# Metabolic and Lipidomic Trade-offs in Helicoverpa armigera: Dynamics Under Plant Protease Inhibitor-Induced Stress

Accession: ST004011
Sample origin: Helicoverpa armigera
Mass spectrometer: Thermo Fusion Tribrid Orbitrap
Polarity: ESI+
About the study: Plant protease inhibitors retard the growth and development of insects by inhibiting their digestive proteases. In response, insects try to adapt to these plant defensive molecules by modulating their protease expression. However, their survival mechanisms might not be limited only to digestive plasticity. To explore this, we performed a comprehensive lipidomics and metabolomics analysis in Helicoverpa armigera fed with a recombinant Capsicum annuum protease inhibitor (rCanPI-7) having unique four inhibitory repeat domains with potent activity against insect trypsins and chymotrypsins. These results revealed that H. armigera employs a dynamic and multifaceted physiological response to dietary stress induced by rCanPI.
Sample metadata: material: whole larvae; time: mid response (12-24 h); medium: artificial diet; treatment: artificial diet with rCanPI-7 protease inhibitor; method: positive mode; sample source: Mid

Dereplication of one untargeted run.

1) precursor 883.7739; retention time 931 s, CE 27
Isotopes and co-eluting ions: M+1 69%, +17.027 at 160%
81.069 5 C6H9+
95.085 11 C7H11+
97.101 8 C7H13+
109.101 8 C8H13+
265.250 7
577.515 57
579.530 50
580.529 5
581.530 8 C38H70NaO2+
583.545 6
599.497 99 C37H68NaO4+
600.503 8
601.512 65
605.546 51
608.556 5
609.559 8 C40H74NaO2+
627.528 96 C39H72NaO4+
883.766 999 C55H104NaO6+ (precursor)
Identity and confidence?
Ion C55H104NaO6+, likely [M+Na]+ of C55H104O6; structure open. Likely class: Glycerolipids. (p = 0.97)

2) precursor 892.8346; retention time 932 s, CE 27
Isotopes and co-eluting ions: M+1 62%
81.070 83 C6H9+
83.085 65 C6H11+
95.085 154 C7H11+
97.101 100 C7H13+
109.101 107 C8H13+
111.116 53 C8H15+
121.101 44 C9H13+
123.116 68 C9H15+
135.116 45 C10H15+
265.251 119 C18H33O+
563.500 72 C36H67O4+
577.516 563 C37H69O4+
591.531 667 C38H71O4+
592.535 77
593.546 999 C38H73O4+
605.546 601 C39H73O4+
619.562 547 C40H75O4+
633.578 60 C41H77O4+
Best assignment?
Ion C56H110NO6+, likely [M+NH4]+ of C56H106O6; structure open. Likely class: Glycerolipids. (p = 0.98)

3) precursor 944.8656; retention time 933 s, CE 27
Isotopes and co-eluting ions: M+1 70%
81.070 108 C6H9+
83.085 61 C6H11+
95.085 172 C7H11+
97.101 80 C7H13+
109.101 103 C8H13+
121.101 67 C9H13+
123.116 72 C9H15+
135.116 65 C10H15+
263.235 85 C18H31O+
265.251 97 C18H33O+
575.500 56 C37H67O4+
601.516 862 C39H69O4+
603.531 43 C39H71O4+
617.547 49 C40H73O4+
645.578 803 C42H77O4+
647.593 999 C42H79O4+
659.594 44 C43H79O4+
671.593 47 C44H79O4+
What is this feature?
Ion C60H114NO6+, likely [M+NH4]+ of C60H110O6; structure open. (p = 0.99)

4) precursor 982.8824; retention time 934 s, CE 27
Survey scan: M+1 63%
81.069 155 C6H9+
83.085 83 C6H11+
93.069 90 C7H9+
95.085 188 C7H11+
109.101 115 C8H13+
121.101 125 C9H13+
122.080 116
123.116 83 C9H15+
135.116 96 C10H15+
149.132 91 C11H17+
261.220 190 C18H29O+
263.235 88 C18H31O+
597.484 753 C39H65O4+
599.499 173 C39H67O4+
627.531 109 C41H71O4+
655.563 85 C43H75O4+
685.609 999 C45H81O4+
687.624 720 C45H83O4+
Which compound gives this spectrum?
Ion C63H116NO6+, likely [M+NH4]+ of C63H112O6; structure open. (p = 1.00)

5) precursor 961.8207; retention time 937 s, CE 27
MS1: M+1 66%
95.085 30 C7H11+
106.867 28
303.227 20
599.500 34
602.518 28
603.524 33 C37H72NaO4+
604.531 34
605.538 58 C37H74NaO4+
606.541 37
621.482 106 C39H66NaO4+
659.593 87
660.597 52
661.600 105 C41H82NaO4+
662.604 100
663.613 35
664.617 28
681.576 162
961.813 999 C61H110NaO6+ (precursor)
What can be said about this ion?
Ion formula probably C61H110NaO6+.

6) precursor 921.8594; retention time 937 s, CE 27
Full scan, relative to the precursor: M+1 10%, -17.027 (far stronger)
81.069 151 C6H9+
95.085 268 C7H11+
123.116 126 C9H15+
576.504 149
577.507 197 C32H69N2O6+
578.513 160 C36H68NO4+
604.535 314
605.538 584 C34H73N2O6+
606.542 531 C38H72NO4+
619.558 250
620.564 574 C39H74NO4+
621.569 936
622.574 999 C39H76NO4+
623.584 385
624.586 351 C39H78NO4+
641.546 124 C37H73N2O6+
647.586 210 C37H79N2O6+
648.588 213 C41H78NO4+
Annotation?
Composition C57H113N2O6+; not identified further. This ion alone may not settle the call. (p = 0.97)

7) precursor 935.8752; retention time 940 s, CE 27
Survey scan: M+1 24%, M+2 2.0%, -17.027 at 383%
81.069 165 C6H9+
95.085 287 C7H11+
109.101 177 C8H13+
576.504 246
577.506 458 C32H69N2O6+
578.510 293 C36H68NO4+
604.534 333
605.538 614 C34H73N2O6+
606.541 456 C38H72NO4+
633.573 307
634.579 554 C40H76NO4+
635.584 999
636.589 954 C40H78NO4+
637.600 447
638.603 316 C40H80NO4+
660.596 144
661.600 399 C38H81N2O6+
662.603 413 C42H80NO4+
What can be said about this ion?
Composition C58H115N2O6+; not identified further. This ion alone may not settle the call. (p = 0.98)

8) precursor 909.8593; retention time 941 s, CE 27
81.069 142 C6H9+
95.085 213 C7H11+
109.101 150 C8H13+
578.519 295
579.522 550
580.525 364 C36H70NO4+
603.531 227 C34H71N2O6+
605.546 391 C34H73N2O6+
606.550 478
607.554 961
608.559 999 C38H74NO4+
609.569 763
610.572 636 C38H76NO4+
625.513 457
627.528 594 C36H71N2O6+
634.581 211
635.584 453
636.588 431 C40H78NO4+
What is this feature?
Composition C56H113N2O6+; not identified further. This ion alone may not settle the call. (p = 0.98)

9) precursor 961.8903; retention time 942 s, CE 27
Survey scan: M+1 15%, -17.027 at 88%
81.069 198 C6H9+
83.085 89 C6H11+
95.085 232 C7H11+
96.088 98
97.101 119 C7H13+
109.101 149 C8H13+
121.101 90 C9H13+
601.516 131 C34H69N2O6+
602.519 538
603.522 833 C34H71N2O6+
604.525 559 C38H70NO4+
659.593 107
660.596 406
661.601 839 C38H81N2O6+
662.607 999 C42H80NO4+
663.616 827
664.619 740 C42H82NO4+
681.575 99 C40H77N2O6+
Which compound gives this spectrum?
Composition C60H117N2O6+; not identified further. This ion alone may not settle the call. (p = 0.97)

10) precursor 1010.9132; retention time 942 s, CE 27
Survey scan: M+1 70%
81.070 89 C6H9+
83.085 46 C6H11+
95.085 119 C7H11+
97.101 45 C7H13+
109.101 59 C8H13+
121.100 72 C9H13+
122.080 61
123.116 44 C9H15+
135.116 46 C10H15+
149.132 47 C11H17+
261.219 130 C18H29O+
317.246 56 C21H33O2+
321.313 123 C22H41O+
395.351 58 C25H47O3+
655.562 999 C43H75O4+
657.580 42 C43H77O4+
713.641 106 C47H85O4+
715.656 436 C47H87O4+
What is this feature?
Ion C65H120NO6+, likely [M+NH4]+ of C65H116O6; structure open. (p = 0.98)

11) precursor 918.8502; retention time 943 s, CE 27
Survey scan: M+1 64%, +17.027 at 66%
81.070 103 C6H9+
95.085 153 C7H11+
97.101 77 C7H13+
109.101 103 C8H13+
121.101 58 C9H13+
123.116 76 C9H15+
265.251 99 C18H33O+
561.484 94 C36H65O4+
575.500 254 C37H67O4+
589.516 83 C38H69O4+
603.531 627 C39H71O4+
605.546 54 C39H73O4+
617.547 173 C40H73O4+
619.562 999 C40H75O4+
621.578 492 C40H77O4+
631.562 85 C41H75O4+
645.578 224 C42H77O4+
659.593 62 C43H79O4+
Identity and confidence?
Ion formula probably C58H112NO6+.

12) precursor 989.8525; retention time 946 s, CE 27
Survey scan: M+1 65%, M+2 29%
81.070 10 C6H9+
95.085 12 C7H11+
109.101 5
109.981 40
109.986 8
123.116 7 C9H15+
406.413 6
406.448 5
599.500 49
621.482 104 C39H66NaO4+
687.624 67
687.686 5
690.635 8
709.606 154
989.844 999 C63H114NaO6+ (precursor)
Which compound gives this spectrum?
Ion C63H114NaO6+, likely [M+Na]+ of C63H114O6; structure open. (p = 0.98)
